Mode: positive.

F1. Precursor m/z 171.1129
strong (>30%): 72.0814 [C4H10N+ (C4H5NO2 lost)] 98.0969 [C6H12N+ (C2H3NO2 lost)] 171.1129 [precursor]
medium (5-30%): 72.0450 [C3H6NO+ (C5H9NO lost)] 100.0761 [C5H10NO+ (C3H5NO lost)] 126.0915 [C7H12NO+ (CH3NO lost)] 143.1180 [C7H15N2O+ (CO lost)]
weak (<5%): 55.0550 [C4H7+ (C4H8N2O2 lost)] 89.0715 [C3H9N2O+ (C5H6O lost)]
Call: Ion C8H15N2O2+, likely [M+H]+ of C8H14N2O2; structure open. Likely class: Carboxylic acids and derivatives. RT = 0.8 min.
Chance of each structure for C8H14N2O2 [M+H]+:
  42% 2-methyl-5-propan-2-yl-2,5-dihydropyrazine-3,6-diol, CC1N=C(O)C(C(C)C)N=C1O
  7% 3-methyl-6-propylpiperazine-2,5-dione, CCCC1NC(=O)C(C)NC1=O
  3% 2-(2-hydroxyethyl)-4-propyl-1,4-dihydroimidazol-5-one, CCCC1N=C(CCO)NC1=O
  48% other

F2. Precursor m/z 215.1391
strong (>30%): 58.0658 [C3H8N+ (C7H11NO3 lost)] 86.0970 [C5H12N+ (C5H7NO3 lost)] 141.0660 [C6H9N2O2+ (C4H10O lost)] 141.1023 [C7H13N2O+ (C3H6O2 lost)] 169.1336 [C9H17N2O+ (CH2O2 lost)] 187.1229 197.1285 [C10H17N2O2+ (H2O lost)]
medium (5-30%): 56.0502 [C3H6N+ (C7H13NO3 lost)] 57.0706 [C4H9+ (C6H10N2O3 lost)] 69.0706 [C5H9+ (C5H10N2O3 lost)] 70.0658 [C4H8N+ (C6H11NO3 lost)] 74.0607 [C3H8NO+ (C7H11NO2 lost)] 85.0402 [C3H5N2O+ (C7H14O2 lost)] 85.0765 [C4H9N2+ (C6H10O3 lost)] 101.0714 [C4H9N2O+ (C6H10O2 lost)] 113.0713 [C5H9N2O+ (C5H10O2 lost)] 114.0917 [C6H12NO+ (C4H7NO2 lost)] 126.1280 [C8H16N+ (C2H3NO3 lost)] 141.1385 [C8H17N2+ (C2H2O3 lost)] 171.1131 [C8H15N2O2+ (C2H4O lost)] 187.1439 [C9H19N2O2+ (CO lost)] 215.1384 [precursor]
Call: Ion C10H19N2O3+, likely [M+H]+ of C10H18N2O3; structure open. RT = 1.0 min.
Chance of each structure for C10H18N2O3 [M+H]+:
  20% CC(C)CC1NC(=O)C(C(C)O)NC1=O
  8% 3-butan-2-yl-6-(1-hydroxyethyl)piperazine-2,5-dione, CCC(C)C1NC(=O)C(C(C)O)NC1=O (in silico)
  72% other

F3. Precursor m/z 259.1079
strong (>30%): 68.0501 [C4H6N+ (C10H9NO3 lost)] 136.0758 [C8H10NO+ (C6H5NO2 lost)] 146.0601 [C9H8NO+ (C5H7NO2 lost)] 241.0961
medium (5-30%): 70.0658 [C4H8N+ (C10H7NO3 lost)] 86.0606 [C4H8NO+ (C10H7NO2 lost)] 107.0496 [C7H7O+ (C7H8N2O2 lost)] 153.0655 [C7H9N2O2+ (C7H6O lost)] 203.1176 [C12H15N2O+ (C2O2 lost)] 213.1025 [C13H13N2O+ (CH2O2 lost)] 231.1131 [C13H15N2O2+ (CO lost)] 259.1076 [precursor]
weak (<5%): 86.0970 119.0494 125.0711 152.0584 186.0915
Call: The ion is C14H15N2O3+. Likely class: Carboxylic acids and derivatives. RT = 0.9 min

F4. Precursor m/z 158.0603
strong (>30%): 130.0653 [C9H8N+ (CO lost)] 158.0602 [precursor]
medium (5-30%): 97.0081 106.9924 125.0028
weak (<5%): 78.9977 113.0598 131.0687
Call: The ion is C10H8NO+. RT = 0.9 min

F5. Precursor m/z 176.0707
strong (>30%): 130.0653 [C9H8N+ (CH2O2 lost)] 158.0601 [C10H8NO+ (H2O lost)] 176.0707 [precursor]
medium (5-30%): 148.0757 [C9H10NO+ (CO lost)]
weak (<5%): 134.0715 135.0639 152.9389
Call: Ion C10H10NO2+, likely [M+H]+ of C10H9NO2; structure open. RT = 0.8 min

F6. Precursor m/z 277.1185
strong (>30%): 68.0502 [C4H6N+] 136.0759 [C8H10NO+ (C6H7NO3 lost)] 231.1130 [C13H15N2O2+ (CH2O2 lost)]
medium (5-30%): 70.0658 [C4H8N+] 107.0496 [C7H7O+ (C7H10N2O3 lost)] 186.0914 [C12H12NO+ (C2H5NO3 lost)] 203.1180 [C12H15N2O+ (C2H2O3 lost)] 259.1081 [C14H15N2O3+ (H2O lost)]
weak (<5%): 119.0493 277.1214 [precursor]
Call: Ion C14H17N2O4+, likely [M+H]+ of C14H16N2O4; structure open. RT = 0.9 min

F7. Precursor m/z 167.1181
strong (>30%): 70.0658 [C4H8N+ (C5H7NO lost)] 83.0609 [C4H7N2+ (C5H8O lost)] 84.0449 [C4H6NO+ (C5H9N lost)] 125.0711 [C6H9N2O+ (C3H6 lost)] 167.1179 [precursor]
medium (5-30%): 68.0501 [C4H6N+ (C5H9NO lost)] 139.1230 [C8H15N2+ (CO lost)]
weak (<5%): 72.0814 124.1123 139.0867
Call: The ion is C9H15N2O+. RT = 0.9 min

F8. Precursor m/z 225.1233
strong (>30%): 84.0814 [C5H10N+ (C6H7NO3 lost)] 86.0606 [C4H8NO+ (C7H9NO2 lost)] 153.0659 [C7H9N2O2+ (C4H8O lost)]
medium (5-30%): 57.0706 [C4H9+ (C7H8N2O3 lost)] 69.0341 [C4H5O+ (C7H12N2O2 lost)] 69.0705 [C5H9+ (C6H8N2O3 lost)] 86.0970 [C5H12N+ (C6H5NO3 lost)] 96.0813 [C6H10N+ (C5H7NO3 lost)] 97.0652 [C6H9O+ (C5H8N2O2 lost)] 113.0713 [C5H9N2O+ (C6H8O2 lost)] 114.0554 [C5H8NO2+ (C6H9NO lost)] 125.0708 [C6H9N2O+ (C5H8O2 lost)] 129.0659 [C5H9N2O2+ (C6H8O lost)] 130.0501 [C5H8NO3+ (C6H9N lost)] 141.0661 [C6H9N2O2+ (C5H8O lost)] 141.1022 [C7H13N2O+ (C4H4O2 lost)] 169.1338 [C9H17N2O+ (C2O2 lost)] 179.1180 [C10H15N2O+ (CH2O2 lost)] 181.1338 [C10H17N2O+ (CO2 lost)] 197.1286 [C10H17N2O2+ (CO lost)] 207.1130 [C11H15N2O2+ (H2O lost)] 225.1237 [precursor]
Call: The ion is C11H17N2O3+. RT = 0.8 min

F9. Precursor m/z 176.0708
strong (>30%): 130.0653 [C9H8N+ (CH2O2 lost)] 158.0601 [C10H8NO+ (H2O lost)] 176.0707 [precursor]
medium (5-30%): 148.0757 [C9H10NO+ (CO lost)]
weak (<5%): 152.9392
Call: Ion C10H10NO2+, likely [M+H]+ of C10H9NO2; structure open. RT = 1.0 min

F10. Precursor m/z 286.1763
strong (>30%): 70.0658 [C4H8N+] 127.0869 [C6H11N2O+ (C7H13NO3 lost)] 155.0816 [C7H11N2O2+ (C6H13NO2 lost)]
medium (5-30%): 86.0970 [C5H12N+] 229.1550 [C11H21N2O3+ (C2H3NO lost)]
weak (<5%): 72.0815 [C4H10N+] 74.0971 116.0709 128.0713 211.1073 269.1499
Call: Ion C13H24N3O4+, likely [M+H]+ of C13H23N3O4; structure open. RT = 0.9 min.
Chance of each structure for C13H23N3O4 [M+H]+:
  16% Gly-Pro-Ile, CCC(C)C(NC(=O)C1CCCN1C(=O)CN)C(=O)O
  10% Gly-Pro-Leu, CC(C)CC(NC(=O)C1CCCN1C(=O)CN)C(=O)O
  74% other

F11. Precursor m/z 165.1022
strong (>30%): 165.1024 [precursor]
medium (5-30%): 68.0501 [C4H6N+ (C5H7NO lost)] 114.0553 137.1074 [C8H13N2+ (CO lost)]
weak (<5%): 70.0657 [C4H8N+ (C5H5NO lost)] 82.9424 105.0700 [C8H9+ (CH4N2O lost)] 109.0763 [C6H9N2+ (C3H4O lost)] 109.1016 [C8H13+ (CN2O lost)] 118.9631 119.0602 [C7H7N2+ (C2H6O lost)] 119.0848 120.0809 [C8H10N+ (CH3NO lost)] 121.0763 [C7H9N2+ (C2H4O lost)] 137.0600 137.0713 [C7H9N2O+ (C2H4 lost)] 141.9789 145.0761 147.0803 147.0922 [C9H11N2+ (H2O lost)] 148.0392 150.0794
Call: The ion is C9H13N2O+. RT = 0.8 min

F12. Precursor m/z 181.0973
strong (>30%): 70.0658 [C4H8N+ (C5H5NO2 lost)] 153.1022 [C8H13N2O+ (CO lost)] 181.0972 [precursor]
medium (5-30%): 56.0502 [C3H6N+ (C6H7NO2 lost)] 96.0812 [C6H10N+ (C3H3NO2 lost)] 153.1386
Call: The ion is C9H13N2O2+. Possibly formed in the source. RT = 0.9 min

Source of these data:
Sample origin: Bacillus subtilis
Sample metadata: treatment: untreated control
Project: ChemProp2-Xenobiotic Metabolism
Repository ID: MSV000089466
